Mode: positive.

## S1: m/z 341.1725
strong (>30%): 282.1241 [C16H16N3O2+ (loss of CH5N3)] 341.1719 [C17H21N6O2+ precursor]
medium (5-30%): 95.0607 [C5H7N2+] 112.0870 [C5H10N3+] 155.0606 [C10H7N2+] 157.0762 [C10H9N2+] 165.0658 [C8H9N2O2+] 183.0560 185.0704 [C11H9N2O+] 212.0818 [C12H10N3O+] 240.0766 [C13H10N3O2+] 283.1258 324.1458 [C17H18N5O2+ (loss of NH3)]
weak (<5%): 130.0656 [C9H8N+] 158.0603 [C10H8NO+] 241.0847 [C13H11N3O2+•] 315.1240 316.1080
What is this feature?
Likely formula C17H20N6O2 ([M+H]+, ion C17H21N6O2+). tR 6.5 min.
Structure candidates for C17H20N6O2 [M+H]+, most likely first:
- 22% N=C(N)NCCCC1NC(=O)C(=Cc2c[nH]c3ccccc23)NC1=O (in silico)
- 78% something else

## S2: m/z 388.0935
strong (>30%): 314.0928 342.0877 [C20H12N3O3+ (loss of CH2O2)] 388.0929 [C21H14N3O5+ precursor]
medium (5-30%): 199.0509 [C11H7N2O2+] 227.0454 [C12H7N2O3+] 315.0956 343.0911 370.0824 [C21H12N3O4+ (loss of H2O)]
weak (<5%): 171.0560 344.0966 360.0987 371.0857
Which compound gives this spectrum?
Likely formula C21H13N3O5 ([M+H]+, ion C21H14N3O5+). tR 6.5 min.
Structure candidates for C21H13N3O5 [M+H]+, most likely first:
- 10% O=C(O)c1cc2c([nH]c3ccc(O)cc32)c(C(=O)c2c[nH]c3ccc(O)cc23)n1 (in silico)
- 5% Hyrtioerectine a, O=C(O)C(=O)c1c(-c2c[nH]c3cc(O)ccc23)ncc2[nH]c3ccc(O)cc3c12
- 4% O=C(O)C(=O)c1c(-c2cc3ccc(O)cc3[nH]2)ncc2[nH]c3ccc(O)cc3c12
- 81% something else

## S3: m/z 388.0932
strong (>30%): 314.0923 [C19H12N3O2+ (loss of C2H2O3)] 342.0874 [C20H12N3O3+ (loss of CH2O2)] 388.0927 [C21H14N3O5+ precursor]
medium (5-30%): 199.0503 [C11H7N2O2+] 227.0451 [C12H7N2O3+] 315.0949 343.0904 370.0821 [C21H12N3O4+ (loss of H2O)]
weak (<5%): 171.0555 360.0982 371.0866
Identity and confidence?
Likely formula C21H13N3O5 ([M+H]+, ion C21H14N3O5+). tR 6.6 min.
Structure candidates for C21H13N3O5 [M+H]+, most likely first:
- 10% O=C(O)c1cc2c([nH]c3ccc(O)cc32)c(C(=O)c2c[nH]c3ccc(O)cc23)n1 (in silico)
- 5% Hyrtioerectine a, O=C(O)C(=O)c1c(-c2c[nH]c3cc(O)ccc23)ncc2[nH]c3ccc(O)cc3c12
- 4% O=C(O)C(=O)c1c(-c2cc3ccc(O)cc3[nH]2)ncc2[nH]c3ccc(O)cc3c12
- 81% something else

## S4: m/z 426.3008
strong (>30%): 426.2997 [C27H40NO3+ precursor]
medium (5-30%): 95.0856 [C7H11+] 138.0548 [C7H8NO2+] 152.0705 [C8H10NO2+] 164.0704 [C9H10NO2+] 166.0861 [C9H12NO2+] 178.0862 [C10H12NO2+] 191.1792 192.1017 [C11H14NO2+] 204.1019 [C12H14NO2+] 206.1172 [C12H16NO2+] 220.0965 [C12H14NO3+] 270.1486 [C17H20NO2+] 408.2892 [C27H38NO2+ (loss of H2O)]
weak (<5%): 221.1002 230.1172 [C14H16NO2+] 284.1642 [C18H22NO2+] 409.2929
Identity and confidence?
Ion formula C27H40NO3+; adduct and structure open. tR 6.8 min.

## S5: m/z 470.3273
strong (>30%): 470.3270 [C29H44NO4+ precursor]
medium (5-30%): 178.0863 [C10H12NO2+] 180.1017 [C10H14NO2+] 191.1795 204.1025 [C12H14NO2+] 232.0964 [C13H14NO3+] 264.1229 [C14H18NO4+]
weak (<5%): 95.0855 [C7H11+] 109.1012 [C8H13+] 152.0711 [C8H10NO2+] 208.0959 [C11H14NO3+] 218.1176 [C13H16NO2+] 222.1124 [C12H16NO3+] 250.1436 [C14H20NO3+] 282.1494 [C18H20NO2+] 314.1736 [C19H24NO3+] 420.2905 [C28H38NO2+ (loss of CH6O2)] 452.3159 [C29H42NO3+ (loss of H2O)]
Identity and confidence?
Ion formula probably C29H44NO4+. tR 6.9 min.

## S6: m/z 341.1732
strong (>30%): 341.1719 [C17H21N6O2+ precursor]
medium (5-30%): 155.0618 157.0759 [C10H9N2+] 165.0658 [C8H9N2O2+] 185.0712 [C11H9N2O+] 212.0816 [C12H10N3O+] 216.0801 240.0769 [C13H10N3O2+] 282.1239 [C16H16N3O2+ (loss of CH5N3)] 324.1467
weak (<5%): 141.0479
What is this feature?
Likely formula C17H20N6O2 ([M+H]+, ion C17H21N6O2+). tR 7.0 min.
Structure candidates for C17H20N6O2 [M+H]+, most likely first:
- 22% N=C(N)NCCCC1NC(=O)C(=Cc2c[nH]c3ccccc23)NC1=O (in silico)
- 78% something else

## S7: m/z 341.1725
strong (>30%): 341.1719 [C17H21N6O2+ precursor]
medium (5-30%): 109.0761 [C6H9N2+] 155.0607 [C10H7N2+] 157.0764 [C10H9N2+] 165.0651 [C8H9N2O2+] 185.0716 212.0820 [C12H10N3O+] 282.1242 [C16H16N3O2+ (loss of CH5N3)] 283.1274 324.1457 [C17H18N5O2+ (loss of NH3)]
weak (<5%): 240.0767 [C13H10N3O2+]
Annotation?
Likely formula C17H20N6O2 ([M+H]+, ion C17H21N6O2+). tR 7.1 min.
Structure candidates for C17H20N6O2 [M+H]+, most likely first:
- 22% N=C(N)NCCCC1NC(=O)C(=Cc2c[nH]c3ccccc23)NC1=O (in silico)
- 78% something else

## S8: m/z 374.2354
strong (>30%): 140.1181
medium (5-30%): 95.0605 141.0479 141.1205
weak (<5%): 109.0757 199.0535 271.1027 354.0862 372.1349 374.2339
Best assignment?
Not annotated. tR 7.1 min.

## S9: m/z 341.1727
strong (>30%): 341.1715 [C17H21N6O2+ precursor]
medium (5-30%): 109.0761 [C6H9N2+] 155.0604 [C10H7N2+] 157.0760 [C10H9N2+] 165.0657 [C8H9N2O2+] 185.0708 [C11H9N2O+] 212.0825 216.0805 282.1230 [C16H16N3O2+ (loss of CH5N3)] 324.1466
weak (<5%): 240.0764 [C13H10N3O2+]
What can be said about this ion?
Likely formula C17H20N6O2 ([M+H]+, ion C17H21N6O2+). tR 7.1 min.
Structure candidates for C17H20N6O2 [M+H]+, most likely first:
- 22% N=C(N)NCCCC1NC(=O)C(=Cc2c[nH]c3ccccc23)NC1=O (in silico)
- 78% something else

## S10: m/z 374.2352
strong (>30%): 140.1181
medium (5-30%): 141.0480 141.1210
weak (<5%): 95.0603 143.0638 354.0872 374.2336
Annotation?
Unknown. tR 7.1 min.

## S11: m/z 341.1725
strong (>30%): 341.1717 [C17H21N6O2+ precursor]
medium (5-30%): 155.0599 [C10H7N2+] 157.0760 [C10H9N2+] 165.0659 [C8H9N2O2+] 185.0707 [C11H9N2O+] 216.0812 282.1233 [C16H16N3O2+ (loss of CH5N3)] 283.1272 324.1448 [C17H18N5O2+ (loss of NH3)]
weak (<5%): 141.0485 212.0824
What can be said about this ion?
Likely formula C17H20N6O2 ([M+H]+, ion C17H21N6O2+). tR 7.1 min.
Structure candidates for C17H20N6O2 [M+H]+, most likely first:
- 22% N=C(N)NCCCC1NC(=O)C(=Cc2c[nH]c3ccccc23)NC1=O (in silico)
- 78% something else

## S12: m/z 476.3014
strong (>30%): 476.3006 [C27H42NO6+ precursor]
medium (5-30%): 95.0856 [C7H11+] 191.1792 383.2580 [C25H35O3+ (loss of C2H7NO3)] 384.2618
weak (<5%): 81.0699 [C6H9+] 109.1013 [C8H13+] 121.1011 [C9H13+] 123.1168 [C9H15+] 135.1167 [C10H15+] 137.1325 [C10H17+] 149.0596 [C9H9O2+] 177.0546 [C10H9O3+] 191.0703 [C11H11O3+] 247.1329 [C15H19O3+] 365.2476 [C25H33O2+] 440.2799 [C27H38NO4+ (loss of 2 H2O)] 458.2909 [C27H40NO5+ (loss of H2O)]
Which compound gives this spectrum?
Ion formula C27H42NO6+; adduct and structure open. tR 7.2 min.

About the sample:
Organism: Hyrtios (sponge)
Run details: material: frozen sponge tissue; extract: dichloromethane-methanol (1:1); setting: Solomon Islands; method: C18 reversed phase, positive ESI, Bruker ImpactII Qq-TOF
Title: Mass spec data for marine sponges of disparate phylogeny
